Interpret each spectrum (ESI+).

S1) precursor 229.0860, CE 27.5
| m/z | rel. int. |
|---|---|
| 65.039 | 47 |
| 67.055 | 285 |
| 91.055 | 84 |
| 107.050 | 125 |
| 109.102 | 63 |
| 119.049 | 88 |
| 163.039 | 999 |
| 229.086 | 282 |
The ion is C14H13O3+. Likely class: Coumarins and derivatives.
Peaks: m/z 229.086 C14H13O3+ precursor; m/z 163.039 C9H7O3+ loss of C5H6; m/z 119.049 C8H7O+ loss of C6H6O2; m/z 107.050 C7H7O+ loss of C7H6O2; m/z 91.055 C7H7+ loss of C7H6O3; m/z 67.055 C5H7+ loss of C9H6O3; m/z 65.039 C5H5+ loss of C9H8O3

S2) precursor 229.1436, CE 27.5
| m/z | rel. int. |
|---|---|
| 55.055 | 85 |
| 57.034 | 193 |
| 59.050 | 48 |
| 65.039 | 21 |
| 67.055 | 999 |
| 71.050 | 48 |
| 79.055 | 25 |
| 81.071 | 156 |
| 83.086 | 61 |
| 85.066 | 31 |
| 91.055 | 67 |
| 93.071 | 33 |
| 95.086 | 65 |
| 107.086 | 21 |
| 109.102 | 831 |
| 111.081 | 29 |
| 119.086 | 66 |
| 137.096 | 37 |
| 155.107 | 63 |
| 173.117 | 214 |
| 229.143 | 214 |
Ion C12H21O4+, likely [M+H]+ of C12H20O4; structure open.
Peaks: m/z 229.143 C12H21O4+ precursor; m/z 173.117 C9H17O3+ loss of C3H4O; m/z 155.107 C9H15O2+ loss of C3H6O2; m/z 119.086 C9H11+ loss of C3H10O4; m/z 109.102 C8H13+ loss of C4H8O4; m/z 95.086 C7H11+ loss of C5H10O4; m/z 91.055 C7H7+ loss of C5H14O4; m/z 83.086 C6H11+ loss of C6H10O4; m/z 81.071 C6H9+ loss of C6H12O4; m/z 71.050 C4H7O+ loss of C8H14O3; m/z 67.055 C5H7+ loss of C7H14O4; m/z 59.050 C3H7O+ loss of C9H14O3; m/z 57.034 C3H5O+ loss of C9H16O3; m/z 55.055 C4H7+ loss of C8H14O4

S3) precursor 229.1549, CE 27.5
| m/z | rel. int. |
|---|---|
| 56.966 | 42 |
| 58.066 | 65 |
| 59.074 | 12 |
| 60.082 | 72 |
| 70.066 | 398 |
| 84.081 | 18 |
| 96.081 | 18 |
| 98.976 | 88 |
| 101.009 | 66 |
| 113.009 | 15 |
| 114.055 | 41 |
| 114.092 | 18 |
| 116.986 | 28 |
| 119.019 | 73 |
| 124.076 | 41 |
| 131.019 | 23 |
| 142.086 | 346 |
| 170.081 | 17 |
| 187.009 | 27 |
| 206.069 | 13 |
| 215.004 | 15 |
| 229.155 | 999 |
The ion is C11H21N2O3+. Likely class: Carboxylic acids and derivatives.
Ranked candidates for C11H20N2O3 [M]+: Tmap, CC(C(=O)N1CCCC1C(=O)[O-])[N+](C)(C)C: 30%; something else: 70%
Peaks: m/z 229.155 C11H21N2O3+ precursor; m/z 170.081 C8H12NO3+ loss of C3H9N; m/z 142.086 C7H12NO2+ loss of C4H9NO; m/z 124.076 C7H10NO+ loss of C4H11NO2; m/z 114.092 C6H12NO+ loss of C5H9NO2; m/z 114.055 C5H8NO2+ loss of C6H13NO; m/z 96.081 C6H10N+ loss of C5H11NO3; m/z 84.081 C5H10N+ loss of C6H11NO3; m/z 70.066 C4H8N+ loss of C7H13NO3; m/z 60.082 C3H10N+ loss of C8H11NO3; m/z 58.066 C3H8N+ loss of C8H13NO3

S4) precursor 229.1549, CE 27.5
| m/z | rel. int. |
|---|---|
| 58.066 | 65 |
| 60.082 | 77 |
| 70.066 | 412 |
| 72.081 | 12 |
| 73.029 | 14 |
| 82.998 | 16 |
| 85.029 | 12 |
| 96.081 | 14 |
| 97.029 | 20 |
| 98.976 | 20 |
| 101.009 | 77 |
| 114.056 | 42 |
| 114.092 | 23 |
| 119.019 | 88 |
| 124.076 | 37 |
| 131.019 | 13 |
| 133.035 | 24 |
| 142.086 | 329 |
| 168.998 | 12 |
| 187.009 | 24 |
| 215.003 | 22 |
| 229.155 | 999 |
The ion is C11H21N2O3+. Likely class: Carboxylic acids and derivatives.
Ranked candidates for C11H20N2O3 [M]+: Tmap, CC(C(=O)N1CCCC1C(=O)[O-])[N+](C)(C)C: 30%; something else: 70%
Peaks: m/z 229.155 C11H21N2O3+ precursor; m/z 142.086 C7H12NO2+ loss of C4H9NO; m/z 124.076 C7H10NO+ loss of C4H11NO2; m/z 114.092 C6H12NO+ loss of C5H9NO2; m/z 114.056 C5H8NO2+ loss of C6H13NO; m/z 97.029 C5H5O2+ loss of C6H16N2O; m/z 70.066 C4H8N+ loss of C7H13NO3; m/z 60.082 C3H10N+ loss of C8H11NO3; m/z 58.066 C3H8N+ loss of C8H13NO3

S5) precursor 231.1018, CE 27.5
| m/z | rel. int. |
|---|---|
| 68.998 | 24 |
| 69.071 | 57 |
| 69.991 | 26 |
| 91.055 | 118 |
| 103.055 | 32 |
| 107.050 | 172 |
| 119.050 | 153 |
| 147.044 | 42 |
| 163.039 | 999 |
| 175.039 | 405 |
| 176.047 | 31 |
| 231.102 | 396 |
The ion is C14H15O3+. Likely class: Coumarins and derivatives.
Peaks: m/z 231.102 C14H15O3+ precursor; m/z 175.039 C10H7O3+ loss of C4H8; m/z 163.039 C9H7O3+ loss of C5H8; m/z 147.044 C9H7O2+ loss of C5H8O; m/z 119.050 C8H7O+ loss of C6H8O2; m/z 107.050 C7H7O+ loss of C7H8O2; m/z 91.055 C7H7+ loss of C7H8O3; m/z 69.071 C5H9+ loss of C9H6O3

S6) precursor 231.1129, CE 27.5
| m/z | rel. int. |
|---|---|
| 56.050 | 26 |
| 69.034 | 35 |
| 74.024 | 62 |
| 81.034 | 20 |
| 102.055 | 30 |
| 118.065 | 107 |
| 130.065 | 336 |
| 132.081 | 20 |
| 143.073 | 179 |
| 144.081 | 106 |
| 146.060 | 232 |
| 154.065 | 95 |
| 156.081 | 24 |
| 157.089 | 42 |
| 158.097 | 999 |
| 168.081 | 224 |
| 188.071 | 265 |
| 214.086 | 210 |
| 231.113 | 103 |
Neutral formula C13H14N2O2 ([M+H]+); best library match Tetrahydroharman-3-carboxylic acid, SMILES CC1NC(C(=O)O)Cc2c1[nH]c1ccccc21.
Peaks: m/z 231.113 C13H15N2O2+ precursor; m/z 214.086 C13H12NO2+ loss of NH3; m/z 188.071 C11H10NO2+ loss of C2H5N; m/z 168.081 C12H10N+ loss of CH5NO2; m/z 158.097 C11H12N+ loss of C2H3NO2; m/z 156.081 C11H10N+ loss of C2H5NO2; m/z 154.065 C11H8N+ loss of C2H7NO2; m/z 146.060 C9H8NO+ loss of C4H7NO; m/z 144.081 C10H10N+ loss of C3H5NO2; m/z 143.073 C10H9N+•; m/z 132.081 C9H10N+ loss of C4H5NO2; m/z 130.065 C9H8N+ indolylmethyl (quinolinium); m/z 118.065 C8H8N+ loss of C5H7NO2; m/z 102.055 C4H8NO2+ loss of C9H7N; m/z 74.024 C2H4NO2+ loss of C11H11N; m/z 56.050 C3H6N+ loss of C10H9NO2

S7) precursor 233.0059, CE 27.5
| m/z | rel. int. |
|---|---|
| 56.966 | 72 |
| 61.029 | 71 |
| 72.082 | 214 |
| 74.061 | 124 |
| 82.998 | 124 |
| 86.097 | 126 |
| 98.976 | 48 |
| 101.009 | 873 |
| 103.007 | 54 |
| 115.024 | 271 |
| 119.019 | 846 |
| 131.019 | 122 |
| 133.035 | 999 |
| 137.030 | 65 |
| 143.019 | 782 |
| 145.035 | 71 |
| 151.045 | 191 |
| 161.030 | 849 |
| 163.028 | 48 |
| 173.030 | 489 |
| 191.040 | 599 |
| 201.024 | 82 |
Unassigned.

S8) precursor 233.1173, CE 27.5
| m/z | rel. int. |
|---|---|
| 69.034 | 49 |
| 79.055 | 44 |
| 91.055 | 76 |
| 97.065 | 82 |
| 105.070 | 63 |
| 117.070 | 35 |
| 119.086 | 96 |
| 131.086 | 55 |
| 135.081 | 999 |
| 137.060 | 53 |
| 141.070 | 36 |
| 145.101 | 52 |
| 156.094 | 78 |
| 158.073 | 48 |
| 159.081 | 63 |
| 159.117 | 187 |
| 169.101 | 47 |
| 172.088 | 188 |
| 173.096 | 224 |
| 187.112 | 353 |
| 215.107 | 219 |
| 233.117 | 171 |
The ion is C14H17O3+.
Peaks: m/z 233.117 C14H17O3+ precursor; m/z 215.107 C14H15O2+ loss of H2O; m/z 187.112 C13H15O+ loss of CH2O2; m/z 173.096 C12H13O+ loss of C2H4O2; m/z 172.088 C12H12O+•; m/z 169.101 C13H13+ loss of CH2O2 + H2O; m/z 159.117 C12H15+ loss of C2H2O3; m/z 159.081 C11H11O+ loss of C3H6O2; m/z 145.101 C11H13+ loss of C3H4O3; m/z 137.060 C8H9O2+ loss of C6H8O; m/z 135.081 C9H11O+ loss of C5H6O2; m/z 131.086 C10H11+ loss of C4H6O3; m/z 119.086 C9H11+ loss of C5H6O3; m/z 105.070 C8H9+ loss of C6H8O3; m/z 97.065 C6H9O+ loss of C8H8O2; m/z 91.055 C7H7+ loss of C7H10O3; m/z 79.055 C6H7+ loss of C8H10O3; m/z 69.034 C4H5O+ loss of C10H12O2

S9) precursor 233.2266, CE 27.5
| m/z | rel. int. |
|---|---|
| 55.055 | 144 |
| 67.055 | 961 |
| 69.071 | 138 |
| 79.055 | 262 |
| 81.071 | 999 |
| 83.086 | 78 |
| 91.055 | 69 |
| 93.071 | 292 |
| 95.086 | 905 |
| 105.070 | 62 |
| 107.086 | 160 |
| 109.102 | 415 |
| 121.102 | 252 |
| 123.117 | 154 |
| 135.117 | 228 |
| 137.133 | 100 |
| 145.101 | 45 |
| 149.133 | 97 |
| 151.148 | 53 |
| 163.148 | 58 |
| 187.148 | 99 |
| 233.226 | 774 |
The ion is C17H29+.
Ranked candidates for C17H30O [M+H-H2O]+: heptadeca-7,9,12-trien-6-ol, CCCCC=CCC=CC=CC(O)CCCCC: 11%; C=CCCCCCC(O)C=CC=CCCCCC (in silico): 4%; something else: 85%
Peaks: m/z 233.226 C17H29+ precursor; m/z 163.148 C12H19+ loss of C5H10; m/z 151.148 C11H19+ loss of C6H10; m/z 149.133 C11H17+ loss of C6H12; m/z 137.133 C10H17+ loss of C7H12; m/z 135.117 C10H15+ loss of C7H14; m/z 123.117 C9H15+ loss of C8H14; m/z 121.102 C9H13+ loss of C8H16; m/z 109.102 C8H13+ loss of C9H16; m/z 107.086 C8H11+ loss of C9H18; m/z 105.070 C8H9+ loss of C9H20; m/z 95.086 C7H11+ loss of C10H18; m/z 93.071 C7H9+ loss of C10H20; m/z 91.055 C7H7+ loss of C10H22; m/z 83.086 C6H11+ loss of C11H18; m/z 81.071 C6H9+ loss of C11H20; m/z 79.055 C6H7+ loss of C11H22; m/z 69.071 C5H9+ loss of C12H20; m/z 67.055 C5H7+ loss of C12H22; m/z 55.055 C4H7+ loss of C13H22

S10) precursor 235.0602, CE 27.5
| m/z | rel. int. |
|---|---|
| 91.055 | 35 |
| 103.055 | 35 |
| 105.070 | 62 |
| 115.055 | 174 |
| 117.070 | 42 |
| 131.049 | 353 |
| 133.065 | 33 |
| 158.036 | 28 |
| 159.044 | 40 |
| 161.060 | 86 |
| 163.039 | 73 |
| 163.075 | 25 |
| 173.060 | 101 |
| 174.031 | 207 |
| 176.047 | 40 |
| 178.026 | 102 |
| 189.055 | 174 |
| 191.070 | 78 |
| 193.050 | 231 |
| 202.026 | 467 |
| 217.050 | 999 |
Ion C12H11O5+, likely [M+H]+ of C12H10O5; structure open.
Peaks: m/z 217.050 C12H9O4+ loss of H2O; m/z 202.026 C11H6O4+•; m/z 193.050 C10H9O4+ loss of C2H2O; m/z 191.070 C11H11O3+ loss of CO2; m/z 189.055 C11H9O3+ loss of CH2O2; m/z 178.026 C9H6O4+•; m/z 174.031 C10H6O3+•; m/z 173.060 C11H9O2+ loss of CH2O3; m/z 163.039 C9H7O3+ loss of C3H4O2; m/z 161.060 C10H9O2+ loss of C2H2O3; m/z 159.044 C10H7O2+ loss of C2H4O3; m/z 131.049 C9H7O+ loss of C3H4O4; m/z 117.070 C9H9+ loss of C3H2O5; m/z 115.055 C9H7+ loss of C3H4O5; m/z 105.070 C8H9+ loss of C4H2O5

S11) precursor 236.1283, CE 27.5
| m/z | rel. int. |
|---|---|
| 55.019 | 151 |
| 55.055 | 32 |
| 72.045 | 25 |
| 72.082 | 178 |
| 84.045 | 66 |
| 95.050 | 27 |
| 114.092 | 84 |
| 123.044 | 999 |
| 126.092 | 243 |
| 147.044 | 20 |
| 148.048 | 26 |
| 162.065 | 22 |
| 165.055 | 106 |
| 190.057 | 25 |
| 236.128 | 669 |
The ion is C13H18NO3+. Likely class: Phenols.
Peaks: m/z 236.128 C13H18NO3+ precursor; m/z 165.055 C9H9O3+ loss of C4H9N; m/z 126.092 C7H12NO+ loss of C6H6O2; m/z 123.044 C7H7O2+ loss of C6H11NO; m/z 114.092 C6H12NO+ loss of C7H6O2; m/z 84.045 C4H6NO+ loss of C9H12O2; m/z 72.082 C4H10N+ loss of C9H8O3; m/z 55.019 C3H3O+ loss of C10H15NO2

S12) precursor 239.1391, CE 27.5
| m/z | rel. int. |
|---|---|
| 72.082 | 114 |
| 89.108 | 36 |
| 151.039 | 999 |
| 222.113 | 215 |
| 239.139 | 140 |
Ion C12H19N2O3+, likely [M+H]+ of C12H18N2O3; structure open.
Ranked candidates for C12H18N2O3 [M+H]+: COc1cc(C(=O)NCCCCN)ccc1O (in silico): 21%; something else: 79%
Peaks: m/z 239.139 C12H19N2O3+ precursor; m/z 222.113 C12H16NO3+ loss of NH3; m/z 151.039 C8H7O3+ loss of C4H12N2; m/z 72.082 C4H10N+ loss of C8H9NO3

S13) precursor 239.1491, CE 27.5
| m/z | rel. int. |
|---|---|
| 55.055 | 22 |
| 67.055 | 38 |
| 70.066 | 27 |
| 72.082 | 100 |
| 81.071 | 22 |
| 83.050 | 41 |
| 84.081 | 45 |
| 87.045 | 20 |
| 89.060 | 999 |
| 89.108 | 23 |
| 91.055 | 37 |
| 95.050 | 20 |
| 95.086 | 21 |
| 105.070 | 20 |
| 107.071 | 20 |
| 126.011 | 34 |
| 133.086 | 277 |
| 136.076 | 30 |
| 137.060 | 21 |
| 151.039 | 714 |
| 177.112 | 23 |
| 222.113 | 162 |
Ion C10H23O6+, likely [M+H]+ of C10H22O6; structure open.
Ranked candidates for C10H22O6 [M+H]+: pentaethylene glycol, OCCOCCOCCOCCOCCO: 43%; something else: 57%
Peaks: m/z 133.086 C6H13O3+ loss of C4H10O3; m/z 89.060 C4H9O2+ loss of C6H14O4; m/z 83.050 C5H7O+ loss of C5H16O5

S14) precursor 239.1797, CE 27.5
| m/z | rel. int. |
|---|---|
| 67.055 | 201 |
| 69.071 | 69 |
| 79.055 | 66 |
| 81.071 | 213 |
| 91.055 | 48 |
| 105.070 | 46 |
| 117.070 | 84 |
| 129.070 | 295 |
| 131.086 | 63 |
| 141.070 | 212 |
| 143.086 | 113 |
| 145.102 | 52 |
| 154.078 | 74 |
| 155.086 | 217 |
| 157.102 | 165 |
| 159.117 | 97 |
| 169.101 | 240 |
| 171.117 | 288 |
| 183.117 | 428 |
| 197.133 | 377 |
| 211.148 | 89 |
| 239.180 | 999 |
The ion is C18H23+.
Peaks: m/z 239.180 C18H23+ precursor; m/z 211.148 C16H19+ loss of C2H4; m/z 197.133 C15H17+ loss of C3H6; m/z 183.117 C14H15+ loss of C4H8; m/z 171.117 C13H15+ loss of C5H8; m/z 169.101 C13H13+ loss of C5H10; m/z 159.117 C12H15+ loss of C6H8; m/z 157.102 C12H13+ loss of C6H10; m/z 155.086 C12H11+ loss of C6H12; m/z 154.078 C12H10+•; m/z 145.102 C11H13+ loss of C7H10; m/z 143.086 C11H11+ loss of C7H12; m/z 141.070 C11H9+ loss of C7H14; m/z 131.086 C10H11+ loss of C8H12; m/z 129.070 C10H9+ loss of C8H14; m/z 117.070 C9H9+ loss of C9H14; m/z 105.070 C8H9+ loss of C10H14; m/z 91.055 C7H7+ loss of C11H16; m/z 81.071 C6H9+ loss of C12H14; m/z 79.055 C6H7+ loss of C12H16; m/z 69.071 C5H9+ loss of C13H14; m/z 67.055 C5H7+ loss of C13H16

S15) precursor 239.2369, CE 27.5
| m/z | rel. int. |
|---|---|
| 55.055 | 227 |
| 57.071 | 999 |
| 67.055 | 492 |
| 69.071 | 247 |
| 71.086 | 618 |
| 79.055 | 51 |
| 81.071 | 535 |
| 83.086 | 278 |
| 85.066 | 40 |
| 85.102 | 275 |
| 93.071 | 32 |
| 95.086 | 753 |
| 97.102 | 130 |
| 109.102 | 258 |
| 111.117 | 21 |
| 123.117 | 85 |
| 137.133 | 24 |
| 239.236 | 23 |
The ion is C16H31O+. Likely class: Fatty Acyls.
Peaks: m/z 239.236 C16H31O+ precursor; m/z 123.117 C9H15+ loss of C7H16O; m/z 109.102 C8H13+ loss of C8H18O; m/z 97.102 C7H13+ loss of C9H18O; m/z 95.086 C7H11+ loss of C9H20O; m/z 85.102 C6H13+ loss of C10H18O; m/z 85.066 C5H9O+ loss of C11H22; m/z 83.086 C6H11+ loss of C10H20O; m/z 81.071 C6H9+ loss of C10H22O; m/z 79.055 C6H7+ loss of C10H24O; m/z 71.086 C5H11+ loss of C11H20O; m/z 69.071 C5H9+ loss of C11H22O; m/z 67.055 C5H7+ loss of C11H24O; m/z 57.071 C4H9+ loss of C12H22O; m/z 55.055 C4H7+ loss of C12H24O

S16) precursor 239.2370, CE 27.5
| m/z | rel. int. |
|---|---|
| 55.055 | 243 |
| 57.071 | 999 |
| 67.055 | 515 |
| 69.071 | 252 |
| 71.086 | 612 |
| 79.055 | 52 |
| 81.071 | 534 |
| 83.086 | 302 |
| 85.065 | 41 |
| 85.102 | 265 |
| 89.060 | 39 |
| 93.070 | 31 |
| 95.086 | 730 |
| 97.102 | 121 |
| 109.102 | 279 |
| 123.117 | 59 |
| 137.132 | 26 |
The ion is C16H31O+. Likely class: Fatty Acyls.
Peaks: m/z 123.117 C9H15+ loss of C7H16O; m/z 109.102 C8H13+ loss of C8H18O; m/z 97.102 C7H13+ loss of C9H18O; m/z 95.086 C7H11+ loss of C9H20O; m/z 85.102 C6H13+ loss of C10H18O; m/z 85.065 C5H9O+ loss of C11H22; m/z 83.086 C6H11+ loss of C10H20O; m/z 81.071 C6H9+ loss of C10H22O; m/z 79.055 C6H7+ loss of C10H24O; m/z 71.086 C5H11+ loss of C11H20O; m/z 69.071 C5H9+ loss of C11H22O; m/z 67.055 C5H7+ loss of C11H24O; m/z 57.071 C4H9+ loss of C12H22O; m/z 55.055 C4H7+ loss of C12H24O

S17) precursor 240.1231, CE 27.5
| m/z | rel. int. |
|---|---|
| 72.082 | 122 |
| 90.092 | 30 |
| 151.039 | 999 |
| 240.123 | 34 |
Ion C12H18NO4+, likely [M+H]+ of C12H17NO4; structure open.
Ranked candidates for C12H17NO4 [M+H]+: COc1cc(C(=O)OCC(C)(C)N)ccc1O (in silico): 11%; COc1cc(C(=O)NC(C)(C)CO)ccc1O: 9%; something else: 80%
Peaks: m/z 240.123 C12H18NO4+ precursor; m/z 151.039 C8H7O3+ loss of C4H11NO; m/z 72.082 C4H10N+ loss of C8H8O4

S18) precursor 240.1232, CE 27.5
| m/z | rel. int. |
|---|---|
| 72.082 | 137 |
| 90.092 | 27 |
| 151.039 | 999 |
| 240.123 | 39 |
Ion C12H18NO4+, likely [M+H]+ of C12H17NO4; structure open.
Ranked candidates for C12H17NO4 [M+H]+: COc1cc(C(=O)OCC(C)(C)N)ccc1O (in silico): 11%; COc1cc(C(=O)NC(C)(C)CO)ccc1O: 9%; something else: 80%
Peaks: m/z 240.123 C12H18NO4+ precursor; m/z 151.039 C8H7O3+ loss of C4H11NO; m/z 72.082 C4H10N+ loss of C8H8O4

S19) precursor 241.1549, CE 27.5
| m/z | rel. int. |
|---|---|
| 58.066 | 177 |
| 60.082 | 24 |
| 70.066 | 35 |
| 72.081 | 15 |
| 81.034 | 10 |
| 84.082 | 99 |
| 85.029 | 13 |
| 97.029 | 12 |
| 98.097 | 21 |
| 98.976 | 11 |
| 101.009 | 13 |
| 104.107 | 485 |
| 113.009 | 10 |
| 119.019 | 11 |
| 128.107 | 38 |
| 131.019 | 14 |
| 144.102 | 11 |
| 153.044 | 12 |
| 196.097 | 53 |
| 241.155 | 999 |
The ion is C12H21N2O3+.
Peaks: m/z 241.155 C12H21N2O3+ precursor; m/z 196.097 C10H14NO3+ loss of C2H7N; m/z 128.107 C7H14NO+ loss of C5H7NO2; m/z 104.107 C5H14NO+ loss of C7H7NO2; m/z 98.097 C6H12N+ loss of C6H9NO3; m/z 84.082 C5H10N+ loss of C7H11NO3; m/z 70.066 C4H8N+ loss of C8H13NO3; m/z 60.082 C3H10N+ loss of C9H11NO3; m/z 58.066 C3H8N+ loss of C9H13NO3

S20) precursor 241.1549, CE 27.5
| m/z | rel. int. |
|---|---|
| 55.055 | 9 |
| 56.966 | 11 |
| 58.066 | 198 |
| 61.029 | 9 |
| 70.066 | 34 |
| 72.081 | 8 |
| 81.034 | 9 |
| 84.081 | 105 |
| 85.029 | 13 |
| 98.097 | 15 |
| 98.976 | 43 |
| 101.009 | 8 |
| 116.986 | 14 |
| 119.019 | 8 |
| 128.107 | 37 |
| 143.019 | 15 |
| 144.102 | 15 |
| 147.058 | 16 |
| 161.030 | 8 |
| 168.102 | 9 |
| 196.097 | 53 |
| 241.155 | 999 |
The ion is C12H21N2O3+.
Ranked candidates: N,N-dimethyl-prolyl-proline, C[N+]1(C)CCCC1C(=O)N1CCCC1C(=O)O as [M]+: 30%; CN(C)CCC=CC(=O)N1CCCC1C(=O)O as [M+H]+ (in silico): 3%; something else: 67%
Peaks: m/z 241.155 C12H21N2O3+ precursor; m/z 196.097 C10H14NO3+ loss of C2H7N; m/z 168.102 C9H14NO2+ loss of C3H7NO; m/z 144.102 C7H14NO2+ loss of C5H7NO; m/z 128.107 C7H14NO+ loss of C5H7NO2; m/z 98.097 C6H12N+ loss of C6H9NO3; m/z 85.029 C4H5O2+ loss of C8H16N2O; m/z 84.081 C5H10N+ loss of C7H11NO3; m/z 81.034 C5H5O+ loss of C7H16N2O2; m/z 72.081 C4H10N+ loss of C8H11NO3; m/z 70.066 C4H8N+ loss of C8H13NO3; m/z 61.029 C2H5O2+ loss of C10H16N2O; m/z 58.066 C3H8N+ loss of C9H13NO3; m/z 55.055 C4H7+ loss of C8H14N2O3

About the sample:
Organism listed for the study: Ficus carica
MS platform: Q Exactive
Data set: Reference metabolome of Ficus carica, several tissues, redundant spectra removed
